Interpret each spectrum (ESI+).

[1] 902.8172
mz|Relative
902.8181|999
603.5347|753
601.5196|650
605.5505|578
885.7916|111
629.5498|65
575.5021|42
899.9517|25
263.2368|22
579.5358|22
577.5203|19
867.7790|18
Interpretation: [M+NH4]+ of TG 54:3, C57H104O6 (rule-based lipid annotation). RT = 641 s.
Peak formulas, by exact mass: m/z 575.5021 C37H67O4+ | m/z 601.5196 C39H69O4+ | m/z 603.5347 C39H71O4+ | m/z 605.5505 C39H73O4+ | m/z 629.5498 C41H73O4+ | m/z 885.7916 C57H105O6+ | m/z 902.8181 precursor

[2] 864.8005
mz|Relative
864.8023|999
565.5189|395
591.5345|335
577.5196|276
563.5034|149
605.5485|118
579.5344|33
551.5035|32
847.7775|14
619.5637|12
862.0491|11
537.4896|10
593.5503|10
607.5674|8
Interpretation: Lipid: TG 51:1 (C54H102O6, [M+NH4]+). Only the total of carbons and double bonds is known. RT = 643 s.
Peak formulas, by exact mass: m/z 551.5035 C35H67O4+ | m/z 563.5034 C36H67O4+ | m/z 565.5189 C36H69O4+ | m/z 577.5196 C37H69O4+ | m/z 579.5344 C37H71O4+ | m/z 591.5345 C38H71O4+ | m/z 605.5485 C39H73O4+ | m/z 864.8023 precursor

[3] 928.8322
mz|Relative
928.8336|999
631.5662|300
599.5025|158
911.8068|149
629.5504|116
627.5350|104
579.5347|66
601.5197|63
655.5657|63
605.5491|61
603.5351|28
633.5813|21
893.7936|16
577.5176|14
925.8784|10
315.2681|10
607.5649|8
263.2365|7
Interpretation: Lipid: TG 56:4 (C59H106O6, [M+NH4]+). Sum composition; the individual chains are not resolved. RT = 643 s.
Peak formulas, by exact mass: m/z 577.5176 C37H69O4+ | m/z 579.5347 C37H71O4+ | m/z 599.5025 C39H67O4+ | m/z 601.5197 C39H69O4+ | m/z 603.5351 C39H71O4+ | m/z 605.5491 C39H73O4+ | m/z 627.5350 C41H71O4+ | m/z 629.5504 C41H73O4+ | m/z 631.5662 C41H75O4+ | m/z 633.5813 C41H77O4+ | m/z 655.5657 C43H75O4+ | m/z 893.7936 C59H105O5+ | m/z 911.8068 C59H107O6+ | m/z 928.8336 precursor

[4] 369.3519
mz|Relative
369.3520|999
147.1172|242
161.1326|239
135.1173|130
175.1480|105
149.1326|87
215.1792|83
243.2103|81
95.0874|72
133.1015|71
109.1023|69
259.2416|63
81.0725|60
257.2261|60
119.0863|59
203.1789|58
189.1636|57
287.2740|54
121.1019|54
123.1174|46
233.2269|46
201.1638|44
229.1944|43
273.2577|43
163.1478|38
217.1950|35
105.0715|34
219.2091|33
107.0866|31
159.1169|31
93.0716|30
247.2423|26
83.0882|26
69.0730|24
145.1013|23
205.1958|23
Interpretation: The ion is C27H45+. Estimated probability 1.00. RT = 644 s.
Peak formulas, by exact mass: m/z 107.0866 C8H11+ | m/z 109.1023 C8H13+ | m/z 119.0863 C9H11+ | m/z 121.1019 C9H13+ | m/z 123.1174 C9H15+ | m/z 133.1015 C10H13+ | m/z 135.1173 C10H15+ | m/z 145.1013 C11H13+ | m/z 147.1172 C11H15+ | m/z 149.1326 C11H17+ | m/z 159.1169 C12H15+ | m/z 161.1326 C12H17+ | m/z 163.1478 C12H19+ | m/z 175.1480 C13H19+ | m/z 189.1636 C14H21+ | m/z 201.1638 C15H21+ | m/z 203.1789 C15H23+ | m/z 205.1958 C15H25+ | m/z 215.1792 C16H23+ | m/z 217.1950 C16H25+ | m/z 229.1944 C17H25+ | m/z 233.2269 C17H29+ | m/z 243.2103 C18H27+ | m/z 247.2423 C18H31+ | m/z 257.2261 C19H29+ | m/z 259.2416 C19H31+ | m/z 273.2577 C20H33+ | m/z 287.2740 C21H35+ | m/z 369.3520 precursor

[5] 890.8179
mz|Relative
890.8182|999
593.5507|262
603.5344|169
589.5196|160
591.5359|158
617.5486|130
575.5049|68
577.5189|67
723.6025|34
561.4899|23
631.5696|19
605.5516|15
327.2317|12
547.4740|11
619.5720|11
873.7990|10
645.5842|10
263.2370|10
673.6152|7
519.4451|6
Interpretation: Lipid: TG 53:2 (C56H104O6, [M+NH4]+). RT = 646 s.
Peak formulas, by exact mass: m/z 327.2317 C22H31O2+ | m/z 547.4740 C35H63O4+ | m/z 561.4899 C36H65O4+ | m/z 575.5049 C37H67O4+ | m/z 577.5189 C37H69O4+ | m/z 589.5196 C38H69O4+ | m/z 591.5359 C38H71O4+ | m/z 593.5507 C38H73O4+ | m/z 603.5344 C39H71O4+ | m/z 605.5516 C39H73O4+ | m/z 617.5486 C40H73O4+ | m/z 631.5696 C41H75O4+ | m/z 890.8182 precursor

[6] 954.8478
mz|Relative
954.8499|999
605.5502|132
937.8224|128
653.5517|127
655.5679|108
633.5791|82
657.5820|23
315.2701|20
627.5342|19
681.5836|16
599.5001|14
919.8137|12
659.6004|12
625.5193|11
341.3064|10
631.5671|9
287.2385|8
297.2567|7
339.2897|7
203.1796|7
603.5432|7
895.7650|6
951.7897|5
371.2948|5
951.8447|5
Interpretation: triacylglycerol; TG 58:5; C61H108O6; [M+NH4]+. Sum composition; the individual chains are not resolved. RT = 646 s.
Peak formulas, by exact mass: m/z 203.1796 C15H23+ | m/z 287.2385 C20H31O+ | m/z 297.2567 C22H33+ | m/z 315.2701 C22H35O+ | m/z 339.2897 C21H39O3+ | m/z 341.3064 C21H41O3+ | m/z 371.2948 C25H39O2+ | m/z 605.5502 C39H73O4+ | m/z 625.5193 C41H69O4+ | m/z 627.5342 C41H71O4+ | m/z 631.5671 C41H75O4+ | m/z 633.5791 C41H77O4+ | m/z 653.5517 C43H73O4+ | m/z 655.5679 C43H75O4+ | m/z 657.5820 C43H77O4+ | m/z 659.6004 C43H79O4+ | m/z 681.5836 C45H77O4+ | m/z 919.8137 C61H107O5+ | m/z 937.8224 C61H109O6+ | m/z 954.8499 precursor

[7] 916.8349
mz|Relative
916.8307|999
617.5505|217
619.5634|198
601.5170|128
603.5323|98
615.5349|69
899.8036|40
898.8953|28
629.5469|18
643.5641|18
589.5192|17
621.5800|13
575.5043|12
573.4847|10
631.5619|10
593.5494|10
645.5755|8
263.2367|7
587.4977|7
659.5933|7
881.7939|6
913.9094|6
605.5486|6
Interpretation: triacylglycerol; TG 55:3; C58H106O6; [M+NH4]+. Sum composition; the individual chains are not resolved. RT = 647 s.
Peak formulas, by exact mass: m/z 575.5043 C37H67O4+ | m/z 589.5192 C38H69O4+ | m/z 593.5494 C38H73O4+ | m/z 601.5170 C39H69O4+ | m/z 603.5323 C39H71O4+ | m/z 615.5349 C40H71O4+ | m/z 617.5505 C40H73O4+ | m/z 619.5634 C40H75O4+ | m/z 621.5800 C40H77O4+ | m/z 643.5641 C42H75O4+ | m/z 899.8036 C58H107O6+ | m/z 916.8307 precursor

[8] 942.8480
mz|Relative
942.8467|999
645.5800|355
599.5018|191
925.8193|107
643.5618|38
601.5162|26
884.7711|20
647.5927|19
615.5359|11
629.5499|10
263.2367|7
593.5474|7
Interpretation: triacylglycerol; TG 57:4; C60H108O6; [M+NH4]+. RT = 648 s.
Peak formulas, by exact mass: m/z 599.5018 C39H67O4+ | m/z 601.5162 C39H69O4+ | m/z 645.5800 C42H77O4+ | m/z 884.7711 C56H102NO6+ | m/z 925.8193 C60H109O6+ | m/z 942.8467 precursor

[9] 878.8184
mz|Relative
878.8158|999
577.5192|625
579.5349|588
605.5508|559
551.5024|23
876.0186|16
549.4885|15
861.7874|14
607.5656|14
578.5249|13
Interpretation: Lipid: TG 52:1 (C55H104O6, [M+NH4]+). Only the total of carbons and double bonds is known. RT = 650 s.
Peak formulas, by exact mass: m/z 577.5192 C37H69O4+ | m/z 579.5349 C37H71O4+ | m/z 605.5508 C39H73O4+ | m/z 878.8158 precursor

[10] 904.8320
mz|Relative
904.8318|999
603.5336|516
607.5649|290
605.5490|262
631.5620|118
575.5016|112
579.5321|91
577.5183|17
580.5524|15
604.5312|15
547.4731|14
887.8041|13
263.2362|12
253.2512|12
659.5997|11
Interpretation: Level 3: TG 54:2 | C57H106O6 | [M+NH4]+. RT = 653 s.
Peak formulas, by exact mass: m/z 575.5016 C37H67O4+ | m/z 579.5321 C37H71O4+ | m/z 603.5336 C39H71O4+ | m/z 605.5490 C39H73O4+ | m/z 607.5649 C39H75O4+ | m/z 904.8318 precursor

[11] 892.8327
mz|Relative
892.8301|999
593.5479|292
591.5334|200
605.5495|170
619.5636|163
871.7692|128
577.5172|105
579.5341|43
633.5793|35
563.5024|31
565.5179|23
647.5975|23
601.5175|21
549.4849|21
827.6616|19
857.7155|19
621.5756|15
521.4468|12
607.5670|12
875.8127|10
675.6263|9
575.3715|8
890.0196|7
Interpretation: [M+NH4]+ of TG 53:1, C56H106O6 (rule-based lipid annotation). RT = 656 s.
Peak formulas, by exact mass: m/z 563.5024 C36H67O4+ | m/z 565.5179 C36H69O4+ | m/z 577.5172 C37H69O4+ | m/z 579.5341 C37H71O4+ | m/z 591.5334 C38H71O4+ | m/z 593.5479 C38H73O4+ | m/z 605.5495 C39H73O4+ | m/z 607.5670 C39H75O4+ | m/z 619.5636 C40H75O4+ | m/z 633.5793 C41H77O4+ | m/z 647.5975 C42H79O4+ | m/z 892.8301 precursor

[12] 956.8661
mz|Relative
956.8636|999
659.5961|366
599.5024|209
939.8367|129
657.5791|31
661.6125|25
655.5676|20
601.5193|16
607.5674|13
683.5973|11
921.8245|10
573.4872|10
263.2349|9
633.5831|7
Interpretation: triacylglycerol; TG 58:4; C61H110O6; [M+NH4]+. RT = 656 s.
Peak formulas, by exact mass: m/z 599.5024 C39H67O4+ | m/z 601.5193 C39H69O4+ | m/z 655.5676 C43H75O4+ | m/z 657.5791 C43H77O4+ | m/z 659.5961 C43H79O4+ | m/z 661.6125 C43H81O4+ | m/z 939.8367 C61H111O6+ | m/z 956.8636 precursor

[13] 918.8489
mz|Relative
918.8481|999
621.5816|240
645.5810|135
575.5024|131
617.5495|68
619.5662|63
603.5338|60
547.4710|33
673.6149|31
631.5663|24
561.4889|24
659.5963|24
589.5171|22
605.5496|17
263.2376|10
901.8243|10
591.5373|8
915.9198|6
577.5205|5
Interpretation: [M+NH4]+ of TG 55:2, C58H108O6 (rule-based lipid annotation). RT = 658 s.
Peak formulas, by exact mass: m/z 263.2376 C18H31O+ | m/z 547.4710 C35H63O4+ | m/z 561.4889 C36H65O4+ | m/z 575.5024 C37H67O4+ | m/z 589.5171 C38H69O4+ | m/z 603.5338 C39H71O4+ | m/z 605.5496 C39H73O4+ | m/z 617.5495 C40H73O4+ | m/z 619.5662 C40H75O4+ | m/z 621.5816 C40H77O4+ | m/z 631.5663 C41H75O4+ | m/z 645.5810 C42H77O4+ | m/z 659.5963 C43H79O4+ | m/z 673.6149 C44H81O4+ | m/z 901.8243 C58H109O6+ | m/z 918.8481 precursor

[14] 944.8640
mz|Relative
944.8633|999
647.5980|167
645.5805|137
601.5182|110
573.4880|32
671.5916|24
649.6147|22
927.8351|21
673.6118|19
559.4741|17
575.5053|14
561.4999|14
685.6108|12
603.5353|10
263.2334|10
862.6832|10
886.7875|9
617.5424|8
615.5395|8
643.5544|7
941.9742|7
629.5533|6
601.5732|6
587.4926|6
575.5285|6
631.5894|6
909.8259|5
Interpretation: Level 3: TG 57:3 | C60H110O6 | [M+NH4]+. Sum composition; the individual chains are not resolved. RT = 661 s.
Peak formulas, by exact mass: m/z 559.4741 C36H63O4+ | m/z 573.4880 C37H65O4+ | m/z 575.5053 C37H67O4+ | m/z 601.5182 C39H69O4+ | m/z 603.5353 C39H71O4+ | m/z 645.5805 C42H77O4+ | m/z 647.5980 C42H79O4+ | m/z 649.6147 C42H81O4+ | m/z 673.6118 C44H81O4+ | m/z 685.6108 C45H81O4+ | m/z 886.7875 C56H104NO6+ | m/z 927.8351 C60H111O6+ | m/z 944.8633 precursor

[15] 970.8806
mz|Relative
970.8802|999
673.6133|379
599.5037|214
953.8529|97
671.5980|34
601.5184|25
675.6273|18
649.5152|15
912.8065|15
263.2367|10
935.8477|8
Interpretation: Lipid: TG 59:4 (C62H112O6, [M+NH4]+). RT = 661 s.
Peak formulas, by exact mass: m/z 599.5037 C39H67O4+ | m/z 601.5184 C39H69O4+ | m/z 671.5980 C44H79O4+ | m/z 673.6133 C44H81O4+ | m/z 675.6273 C44H83O4+ | m/z 912.8065 C58H106NO6+ | m/z 953.8529 C62H113O6+ | m/z 970.8802 precursor

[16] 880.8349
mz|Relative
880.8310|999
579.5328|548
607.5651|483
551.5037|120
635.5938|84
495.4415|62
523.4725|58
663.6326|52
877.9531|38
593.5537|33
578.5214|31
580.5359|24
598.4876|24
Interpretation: Lipid: TG 52:0 (C55H106O6, [M+NH4]+). Only the total of carbons and double bonds is known. RT = 663 s.
Peak formulas, by exact mass: m/z 495.4415 C31H59O4+ | m/z 523.4725 C33H63O4+ | m/z 551.5037 C35H67O4+ | m/z 579.5328 C37H71O4+ | m/z 593.5537 C38H73O4+ | m/z 607.5651 C39H75O4+ | m/z 663.6326 C43H83O4+ | m/z 880.8310 precursor

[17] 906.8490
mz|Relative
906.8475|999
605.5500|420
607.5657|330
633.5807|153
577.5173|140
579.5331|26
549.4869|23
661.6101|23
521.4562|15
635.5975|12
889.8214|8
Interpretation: Lipid: TG 54:1 (C57H108O6, [M+NH4]+). RT = 664 s.
Peak formulas, by exact mass: m/z 549.4869 C35H65O4+ | m/z 577.5173 C37H69O4+ | m/z 579.5331 C37H71O4+ | m/z 605.5500 C39H73O4+ | m/z 607.5657 C39H75O4+ | m/z 633.5807 C41H77O4+ | m/z 661.6101 C43H81O4+ | m/z 906.8475 precursor

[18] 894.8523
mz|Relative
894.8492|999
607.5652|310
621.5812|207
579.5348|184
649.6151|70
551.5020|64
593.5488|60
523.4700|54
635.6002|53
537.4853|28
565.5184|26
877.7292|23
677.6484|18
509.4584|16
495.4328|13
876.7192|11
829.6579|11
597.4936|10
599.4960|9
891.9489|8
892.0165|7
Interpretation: Lipid: TG 53:0 (C56H108O6, [M+NH4]+). Sum composition; the individual chains are not resolved. RT = 668 s.
Peak formulas, by exact mass: m/z 509.4584 C32H61O4+ | m/z 523.4700 C33H63O4+ | m/z 537.4853 C34H65O4+ | m/z 551.5020 C35H67O4+ | m/z 565.5184 C36H69O4+ | m/z 579.5348 C37H71O4+ | m/z 593.5488 C38H73O4+ | m/z 607.5652 C39H75O4+ | m/z 621.5812 C40H77O4+ | m/z 635.6002 C41H79O4+ | m/z 649.6151 C42H81O4+ | m/z 677.6484 C44H85O4+ | m/z 894.8492 precursor

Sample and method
Organism listed for the study: Homo sapiens/Rattus norvegicus
Sample metadata: method: QTOF positive mode
Project: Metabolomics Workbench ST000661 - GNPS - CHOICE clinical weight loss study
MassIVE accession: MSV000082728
